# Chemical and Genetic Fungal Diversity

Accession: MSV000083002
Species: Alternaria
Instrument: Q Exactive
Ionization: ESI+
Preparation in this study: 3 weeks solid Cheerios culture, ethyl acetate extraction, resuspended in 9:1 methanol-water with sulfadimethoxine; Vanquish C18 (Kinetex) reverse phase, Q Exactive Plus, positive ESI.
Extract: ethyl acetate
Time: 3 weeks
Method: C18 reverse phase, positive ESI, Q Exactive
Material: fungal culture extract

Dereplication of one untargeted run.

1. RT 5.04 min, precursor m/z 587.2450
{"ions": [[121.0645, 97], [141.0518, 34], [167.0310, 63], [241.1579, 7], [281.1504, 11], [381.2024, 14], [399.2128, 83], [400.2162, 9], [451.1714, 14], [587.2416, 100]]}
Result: C29H40NaO11+; most likely C29H40O11 as [M+Na]+. No structure assigned. Estimated probability 0.94.
Assigned peaks: 587.2416 = precursor; 451.1714 = C24H28NaO7+; 399.2128 = C22H32NaO5+; 381.2024 = C22H30NaO4+; 281.1504 = C17H22NaO2+; 241.1579 = C17H21O+; 167.0310 = C6H8NaO4+; 141.0518 = C5H10NaO3+; 121.0645 = C8H9O+

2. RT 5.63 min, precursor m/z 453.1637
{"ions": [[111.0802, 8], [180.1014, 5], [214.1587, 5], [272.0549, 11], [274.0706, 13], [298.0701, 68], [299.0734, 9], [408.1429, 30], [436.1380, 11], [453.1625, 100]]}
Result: C24H25N2O7+; most likely C24H24N2O7 as [M+H]+. No structure assigned. Estimated probability 0.91.
Assigned peaks: 453.1625 = precursor; 436.1380 = C24H22NO7+ loss of NH3; 408.1429 = C23H22NO6+ loss of CH3NO; 298.0701 = C16H12NO5+; 274.0706 = C14H12NO5+; 272.0549 = C14H10NO5+; 214.1587 = C15H20N+; 180.1014 = C10H14NO2+; 111.0802 = C7H11O+

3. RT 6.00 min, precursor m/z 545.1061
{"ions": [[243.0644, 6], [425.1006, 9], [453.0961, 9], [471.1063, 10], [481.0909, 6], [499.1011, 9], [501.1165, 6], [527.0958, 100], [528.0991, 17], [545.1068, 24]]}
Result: Ion formula C29H21O11+; adduct and structure open. Estimated probability 1.00.
Assigned peaks: 545.1068 = precursor; 527.0958 = C29H19O10+ loss of H2O; 501.1165 = C28H21O9+ loss of CO2; 499.1011 = C28H19O9+ loss of CH2O2; 481.0909 = C28H17O8+ loss of CH2O2 + H2O; 471.1063 = C27H19O8+ loss of C2H2O3; 453.0961 = C27H17O7+ loss of C2H4O4; 425.1006 = C26H17O6+; 243.0644 = C14H11O4+

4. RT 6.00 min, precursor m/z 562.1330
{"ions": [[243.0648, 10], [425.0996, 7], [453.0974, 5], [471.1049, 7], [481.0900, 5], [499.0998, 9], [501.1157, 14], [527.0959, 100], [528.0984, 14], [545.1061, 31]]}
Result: C29H24NO11+; most likely C29H20O11 as [M+NH4]+. No structure assigned. Estimated probability 0.99.
Assigned peaks: 545.1061 = C29H21O11+ loss of NH3; 527.0959 = C29H19O10+ loss of H2O + NH3; 501.1157 = C28H21O9+ loss of CH3NO2; 499.0998 = C28H19O9+ loss of CH5NO2; 481.0900 = C28H17O8+ loss of CH7NO3; 471.1049 = C27H19O8+ loss of C2H5NO3; 453.0974 = C27H17O7+; 425.0996 = C26H17O6+; 243.0648 = C14H11O4+

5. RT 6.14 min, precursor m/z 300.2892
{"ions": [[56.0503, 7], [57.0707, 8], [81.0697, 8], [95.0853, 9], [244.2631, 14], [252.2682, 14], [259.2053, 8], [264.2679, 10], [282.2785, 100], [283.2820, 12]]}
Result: C18H38NO2+; most likely C18H37NO2 as [M+H]+. No structure assigned. Estimated probability 0.94.
Assigned peaks: 282.2785 = C18H36NO+ loss of H2O; 264.2679 = C18H34N+ loss of 2 H2O; 252.2682 = C17H34N+ loss of CH4O2; 244.2631 = C15H34NO+ loss of C3H4O; 95.0853 = C7H11+; 81.0697 = C6H9+; 57.0707 = C4H9+; 56.0503 = C3H6N+

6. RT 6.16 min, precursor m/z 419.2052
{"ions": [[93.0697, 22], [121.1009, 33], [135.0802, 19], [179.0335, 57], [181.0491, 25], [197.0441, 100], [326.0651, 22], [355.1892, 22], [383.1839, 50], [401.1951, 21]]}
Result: C23H31O7+; most likely C23H30O7 as [M+H]+. No structure assigned. Estimated probability 0.80.
Assigned peaks: 401.1951 = C23H29O6+ loss of H2O; 383.1839 = C23H27O5+ loss of 2 H2O; 355.1892 = C22H27O4+ loss of CH2O2 + H2O; 197.0441 = C9H9O5+; 181.0491 = C9H9O4+; 179.0335 = C9H7O4+; 135.0802 = C9H11O+; 121.1009 = C9H13+; 93.0697 = C7H9+

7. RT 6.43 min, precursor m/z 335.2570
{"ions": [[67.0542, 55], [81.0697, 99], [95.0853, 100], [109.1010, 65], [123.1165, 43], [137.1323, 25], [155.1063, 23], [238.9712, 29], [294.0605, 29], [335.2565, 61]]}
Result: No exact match. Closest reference: FA 20:3 ([M+H]+ 307.2632), shifted by +27.9949 (+CO). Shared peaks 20, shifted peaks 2. Ion C21H35O3+, neutral C21H34O3. The link is tentative.
Assigned peaks: 335.2565 = precursor; 137.1323 = C10H17+; 123.1165 = C9H15+; 109.1010 = C8H13+; 95.0853 = C7H11+; 81.0697 = C6H9+; 67.0542 = C5H7+

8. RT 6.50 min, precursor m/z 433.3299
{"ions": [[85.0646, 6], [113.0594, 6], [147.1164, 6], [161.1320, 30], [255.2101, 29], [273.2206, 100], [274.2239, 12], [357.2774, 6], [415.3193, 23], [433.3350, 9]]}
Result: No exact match. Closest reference: Tigogenin, CC1CCC2(OC1)OC1CC3C4CCC5CC(O)CCC5(C)C4CCC3(C)C1C2C ([M+H]+ 417.3363), shifted by +15.9949 (+O). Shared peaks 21, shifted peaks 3. That gives C27H44O4 ([M+H]+). Treat the relationship as a lead only.
Assigned peaks: 433.3350 = precursor; 273.2206 = C19H29O+; 255.2101 = C19H27+; 161.1320 = C12H17+; 147.1164 = C11H15+; 85.0646 = C5H9O+

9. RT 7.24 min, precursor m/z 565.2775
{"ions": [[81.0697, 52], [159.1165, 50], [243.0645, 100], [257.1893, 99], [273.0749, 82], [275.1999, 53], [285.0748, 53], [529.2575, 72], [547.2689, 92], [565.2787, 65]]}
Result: Best ion formula, uncertain: C33H41O8+. Estimated probability 0.81.
Assigned peaks: 565.2787 = precursor; 547.2689 = C33H39O7+ loss of H2O; 529.2575 = C33H37O6+ loss of 2 H2O; 285.0748 = C16H13O5+; 275.1999 = C18H27O2+; 273.0749 = C15H13O5+; 257.1893 = C18H25O+; 243.0645 = C14H11O4+; 159.1165 = C12H15+; 81.0697 = C6H9+

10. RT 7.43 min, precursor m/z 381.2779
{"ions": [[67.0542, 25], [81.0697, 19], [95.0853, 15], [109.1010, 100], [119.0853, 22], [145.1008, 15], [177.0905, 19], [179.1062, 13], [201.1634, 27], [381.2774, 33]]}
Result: C26H37O2+; most likely C26H40O4 as [M+H-2H2O]+. No structure assigned. Class: Prenol lipids. Estimated probability 0.81.
Assigned peaks: 381.2774 = precursor; 201.1634 = C15H21+; 179.1062 = C11H15O2+; 177.0905 = C11H13O2+; 145.1008 = C11H13+; 119.0853 = C9H11+; 109.1010 = C8H13+; 95.0853 = C7H11+; 81.0697 = C6H9+; 67.0542 = C5H7+
Structure candidates for C26H40O4 [M+H-2H2O]+, most likely first: COC1CC2C(C)(CCC23OC(C=C(C)C)CC3C)CC2C3C1=COC3CC2(C)O 11%; something else 89%

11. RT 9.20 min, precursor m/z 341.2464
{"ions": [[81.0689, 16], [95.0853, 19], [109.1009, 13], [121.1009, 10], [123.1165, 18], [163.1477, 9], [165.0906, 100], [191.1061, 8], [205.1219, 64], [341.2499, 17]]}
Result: Ion formula C23H33O2+; adduct and structure open. Estimated probability 0.98.
Assigned peaks: 341.2499 = precursor; 205.1219 = C13H17O2+; 191.1061 = C12H15O2+; 165.0906 = C10H13O2+; 163.1477 = C12H19+; 123.1165 = C9H15+; 121.1009 = C9H13+; 109.1009 = C8H13+; 95.0853 = C7H11+; 81.0689 = C6H9+

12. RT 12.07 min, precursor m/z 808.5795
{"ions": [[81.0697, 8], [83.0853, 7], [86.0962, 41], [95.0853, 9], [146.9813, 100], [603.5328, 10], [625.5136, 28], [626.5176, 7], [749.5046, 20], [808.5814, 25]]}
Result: Ion formula C44H84NNaO8P+; adduct and structure open. Class: Glycerophospholipids. Estimated probability 0.99.
Assigned peaks: 808.5814 = precursor; 749.5046 = C41H75NaO8P+ loss of C3H9N; 146.9813 = C2H5NaO4P+; 95.0853 = C7H11+; 86.0962 = C5H12N+; 83.0853 = C6H11+; 81.0697 = C6H9+
